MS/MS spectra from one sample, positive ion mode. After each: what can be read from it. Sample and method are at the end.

Spectrum(spectrumId="F1", precursorCharge="1+", parentMz=171.0288, peak_list=[(107.0123, 100), (81.0337, 85, "C5H5O+ (loss of C2H2O4)"), (109.0293, 53, "C6H5O2+ (loss of CH2O3)"), (125.0220, 52), (153.0143, 30), (79.0196, 18), (97.0266, 10), (55.0190, 10), (53.0394, 7, "C4H5+"), (108.0229, 7), (81.1158, 6), (79.0441, 5), (53.0575, 5), (107.1048, 5), (55.0534, 4), (84.9628, 4), (135.0120, 4), (127.0396, 4, "C6H7O3+ (loss of CO2)"), (51.0239, 4, "C4H3+"), (85.0571, 3), (69.0340, 3, "C4H5O+"), (109.1188, 3)])
Gallic acid, C7H6O5, [M+H]+, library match (level 2). SMILES O=C(O)c1cc(O)c(O)c(O)c1. Compound class: Benzene and substituted derivatives.

Spectrum(spectrumId="F2", precursorCharge="1+", parentMz=171.0288, peak_list=[(81.0336, 100, "C5H5O+ (loss of C2H2O4)"), (107.0133, 44), (79.0201, 29), (55.0179, 27, "C3H3O+"), (51.0241, 26), (53.0408, 18), (97.0288, 16, "C5H5O2+ (loss of C2H2O3)"), (125.0221, 11), (153.0162, 5), (81.1061, 4), (107.0657, 4), (109.0286, 3), (97.0583, 3), (69.0338, 3), (107.1075, 2), (52.0316, 2), (67.0259, 2), (109.0620, 2)])
Likely formula C7H6O5 ([M+H]+, ion C7H7O5+). (p = 0.97).
Structure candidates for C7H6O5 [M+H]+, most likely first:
- 45% Gallic acid, O=C(O)c1cc(O)c(O)c(O)c1
- 7% 2H-pyran-2,3-dicarboxylic acid, O=C(O)C1=CC=COC1C(=O)O
- 4% 6,6-dihydroxy-5-oxocyclohexa-1,3-diene-1-carboxylic acid, O=C(O)C1=CC=CC(=O)C1(O)O
- 44% something else

Spectrum(spectrumId="F3", precursorCharge="1+", parentMz=171.0288, peak_list=[(51.0234, 100, "C4H3+"), (53.0049, 53), (50.0177, 36), (53.0387, 30, "C4H5+"), (50.0356, 19), (53.0578, 9), (52.0290, 6), (52.0088, 5), (57.0381, 4), (149.1932, 4)])
Likely formula C7H6O5 ([M+H]+, ion C7H7O5+). (p = 0.96).
Structure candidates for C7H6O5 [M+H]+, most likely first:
- 33% Gallic acid, O=C(O)c1cc(O)c(O)c(O)c1
- 67% something else

Spectrum(spectrumId="F4", precursorCharge="1+", parentMz=171.0288, peak_list=[(81.0341, 100, "C5H5O+ (loss of C2H2O4)"), (107.0132, 78), (109.0281, 62, "C6H5O2+ (loss of CH2O3)"), (153.0186, 30, "C7H5O4+ (loss of H2O)"), (125.0235, 29, "C6H5O3+ (loss of CH2O2)"), (79.0169, 20, "C5H3O+ (loss of C2H4O4)"), (53.0390, 14, "C4H5+"), (69.0341, 12, "C4H5O+"), (97.0289, 9, "C5H5O2+ (loss of C2H2O3)"), (127.0378, 7), (55.0203, 6), (135.0170, 6), (81.0927, 4), (84.9613, 4), (89.0879, 4), (107.0988, 3), (109.1186, 3), (81.9551, 2), (153.0952, 2), (51.0239, 2), (59.0138, 2)])
[M+H]+, C7H6O5, O=C(O)c1cc(O)c(O)c(O)c1, Gallic acid [level 2]. Belongs to Benzenoids > Benzene and substituted derivatives.

Spectrum(spectrumId="F5", precursorCharge="1+", parentMz=171.0288, peak_list=[(81.0338, 100, "C5H5O+ (loss of C2H2O4)"), (107.0117, 67), (53.0389, 56, "C4H5+"), (79.0195, 36), (55.0203, 22), (51.0235, 21, "C4H3+"), (65.0389, 8, "C5H5+"), (69.0340, 8, "C4H5O+"), (109.0260, 7), (97.0307, 5), (125.0201, 4), (107.0906, 3), (79.0611, 3), (82.0366, 3), (120.9427, 2), (79.0881, 2)])
Likely formula C7H6O5 ([M+H]+, ion C7H7O5+). (p = 0.98).
Structure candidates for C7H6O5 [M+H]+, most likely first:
- 45% Gallic acid, O=C(O)c1cc(O)c(O)c(O)c1
- 7% 2H-pyran-2,3-dicarboxylic acid, O=C(O)C1=CC=COC1C(=O)O
- 4% 6,6-dihydroxy-5-oxocyclohexa-1,3-diene-1-carboxylic acid, O=C(O)C1=CC=CC(=O)C1(O)O
- 44% something else

Spectrum(spectrumId="F6", precursorCharge="1+", parentMz=171.0288, peak_list=[(153.0178, 100, "C7H5O4+ (loss of H2O)"), (109.0282, 70, "C6H5O2+ (loss of CH2O3)"), (127.0395, 62, "C6H7O3+ (loss of CO2)"), (81.0341, 33, "C5H5O+ (loss of C2H2O4)"), (125.0244, 22), (107.0124, 18), (171.0288, 15, "C7H7O5+ precursor"), (135.0075, 11), (97.0282, 3), (153.1560, 3), (139.0376, 3), (127.1339, 3), (79.0193, 2), (86.9653, 2), (53.0535, 2), (107.0562, 2), (81.1166, 2)])
Level 2: Gallic acid | C7H6O5 | [M+H]+ | O=C(O)c1cc(O)c(O)c(O)c1. (Benzene and substituted derivatives).

Spectrum(spectrumId="F7", precursorCharge="1+", parentMz=171.0288, peak_list=[(107.0123, 100), (109.0293, 95, "C6H5O2+ (loss of CH2O3)"), (81.0341, 89, "C5H5O+ (loss of C2H2O4)"), (125.0232, 44, "C6H5O3+ (loss of CH2O2)"), (153.0179, 33, "C7H5O4+ (loss of H2O)"), (55.0187, 20, "C3H3O+"), (53.0390, 18, "C4H5+"), (79.0185, 17, "C5H3O+ (loss of C2H4O4)"), (97.0295, 12), (127.0382, 12, "C6H7O3+ (loss of CO2)"), (135.0033, 11), (69.0334, 11, "C4H5O+"), (51.0244, 9), (55.0553, 7), (107.0801, 6), (126.0327, 5), (107.1000, 4), (69.0005, 4), (84.9603, 4), (59.0116, 4), (84.9959, 4), (109.1147, 4)])
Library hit: Gallic acid; C7H6O5; [M+H]+; O=C(O)c1cc(O)c(O)c(O)c1. Belongs to Benzenoids > Benzene and substituted derivatives.

Spectrum(spectrumId="F8", precursorCharge="1+", parentMz=171.0288, peak_list=[(81.0344, 100, "C5H5O+ (loss of C2H2O4)"), (107.0136, 52), (55.0190, 52), (79.0184, 41, "C5H3O+ (loss of C2H4O4)"), (53.0390, 38, "C4H5+"), (51.0225, 24, "C4H3+"), (97.0305, 16), (125.0204, 15), (109.0260, 12), (97.0525, 8), (106.9685, 6), (69.0125, 6), (55.0676, 6), (79.0666, 5), (69.0325, 4), (153.0156, 3), (53.0807, 3), (81.1113, 3), (82.9811, 3), (107.0860, 3), (53.0068, 3), (125.1257, 2)])
Likely formula C7H6O5 ([M+H]+, ion C7H7O5+). (p = 0.97).
Structure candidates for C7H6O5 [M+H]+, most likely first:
- 45% Gallic acid, O=C(O)c1cc(O)c(O)c(O)c1
- 7% 2H-pyran-2,3-dicarboxylic acid, O=C(O)C1=CC=COC1C(=O)O
- 4% 6,6-dihydroxy-5-oxocyclohexa-1,3-diene-1-carboxylic acid, O=C(O)C1=CC=CC(=O)C1(O)O
- 44% something else

Spectrum(spectrumId="F9", precursorCharge="1+", parentMz=171.0288, peak_list=[(53.0388, 100, "C4H5+"), (81.0335, 96, "C5H5O+ (loss of C2H2O4)"), (79.0178, 59, "C5H3O+ (loss of C2H4O4)"), (51.0232, 53, "C4H3+"), (107.0117, 42), (55.0183, 41, "C3H3O+"), (120.9583, 16), (97.0316, 14), (60.9881, 11), (68.0195, 11), (81.0772, 10), (69.0364, 8), (79.0495, 7), (81.1166, 5), (53.0106, 4), (85.0552, 4), (68.0546, 4), (51.9371, 4), (109.0348, 3), (148.1652, 3), (107.0770, 3)])
Likely formula C7H6O5 ([M+H]+, ion C7H7O5+). (p = 0.98).
Structure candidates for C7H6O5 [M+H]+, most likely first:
- 45% Gallic acid, O=C(O)c1cc(O)c(O)c(O)c1
- 7% 2H-pyran-2,3-dicarboxylic acid, O=C(O)C1=CC=COC1C(=O)O
- 4% 6,6-dihydroxy-5-oxocyclohexa-1,3-diene-1-carboxylic acid, O=C(O)C1=CC=CC(=O)C1(O)O
- 44% something else

Spectrum(spectrumId="F10", precursorCharge="1+", parentMz=171.0288, peak_list=[(51.0229, 100, "C4H3+"), (50.0177, 24), (81.0345, 21, "C5H5O+ (loss of C2H2O4)"), (68.9965, 18, "C3HO2+"), (69.0345, 12, "C4H5O+"), (51.0633, 12), (52.9998, 10), (55.0160, 10), (53.0095, 9), (52.0249, 8), (69.0570, 7), (166.9940, 6), (52.0624, 6), (107.0606, 5), (50.0413, 4), (58.9046, 4), (164.0493, 4)])
Likely formula C7H6O5 ([M+H]+, ion C7H7O5+). (p = 0.99).
Structure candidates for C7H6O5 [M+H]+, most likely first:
- 11% O=C(O)c1cc(=O)cc(CO)o1 (in silico)
- 3% 4-hydroxy-3,5-dioxocyclohexene-1-carboxylic acid, O=C(O)C1=CC(=O)C(O)C(=O)C1
- 86% something else

Spectrum(spectrumId="F11", precursorCharge="1+", parentMz=171.0288, peak_list=[(81.0335, 100, "C5H5O+ (loss of C2H2O4)"), (55.0190, 20), (79.0172, 19, "C5H3O+ (loss of C2H4O4)"), (53.0407, 19), (69.0331, 14, "C4H5O+"), (107.0122, 13), (153.0180, 11, "C7H5O4+ (loss of H2O)"), (51.0301, 8), (81.0845, 7), (125.0208, 6), (91.9750, 5), (79.0441, 5), (80.0332, 5), (55.0457, 4), (153.0611, 3), (109.1070, 3), (81.1022, 3), (79.0748, 3), (109.0292, 3), (153.0830, 3), (142.9547, 3), (108.0216, 3)])
Likely formula C7H6O5 ([M+H]+, ion C7H7O5+). (p = 0.93).
Structure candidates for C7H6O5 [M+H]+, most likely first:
- 28% Gallic acid, O=C(O)c1cc(O)c(O)c(O)c1
- 6% 5-methylidene-2,6-dioxooxane-3-carboxylic acid, C=C1CC(C(=O)O)C(=O)OC1=O
- 66% something else

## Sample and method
Species: Ginkgo biloba
Mass spectrometer: 6520B Q-TOF LC/MS
Preparation in this study: Purified compounds analysed by LC-ESI MS/MS on an Agilent 6520B Q-TOF in positive ionization mode, isolated precursor acquisition.
Material: 3,4,5-Hydroxybenzoic acid
Run type: standard
Dataset: MS/MS spectra of 48 purified compounds from Ginkgo Biloba
